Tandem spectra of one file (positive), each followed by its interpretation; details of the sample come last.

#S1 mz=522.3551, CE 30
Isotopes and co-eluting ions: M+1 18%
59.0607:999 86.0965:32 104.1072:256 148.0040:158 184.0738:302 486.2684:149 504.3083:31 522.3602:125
LPC 18:1, C26H52NO7P, [M+H]+; lysophosphatidylcholine by its class-specific fragments. RT 5.7 min.
Peak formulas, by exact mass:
104.1072 C5H14NO+
184.0738 C5H15NO4P+
522.3602 precursor

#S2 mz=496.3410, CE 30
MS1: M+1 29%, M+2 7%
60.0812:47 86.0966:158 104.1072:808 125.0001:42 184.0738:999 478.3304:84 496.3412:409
[M+H]+ of LPC 16:0, C24H50NO7P (rule-based lipid annotation). The spectrum gives chain length, not branching or attachment site. RT 5.8 min.
Peak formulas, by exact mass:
60.0812 C3H10N+
86.0966 C5H12N+
104.1072 C5H14NO+
125.0001 C2H6O4P+
184.0738 C5H15NO4P+
478.3304 C24H49NO6P+
496.3412 precursor

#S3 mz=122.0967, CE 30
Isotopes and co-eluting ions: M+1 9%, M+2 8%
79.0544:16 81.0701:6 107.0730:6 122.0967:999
The ion is C8H12N+. (p = 1.00). RT 5.8 min.
Peak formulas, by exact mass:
79.0544 C6H7+
81.0701 C6H9+
107.0730 C7H9N+•
122.0967 precursor

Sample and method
Species: Homo sapiens
MS platform: Thermo Q Exactive Plus Orbitrap
Material: jejunum lumen supernatant
Method: HILIC, positive mode
Time: time point 5
This injection: factor: Time point 5
Project: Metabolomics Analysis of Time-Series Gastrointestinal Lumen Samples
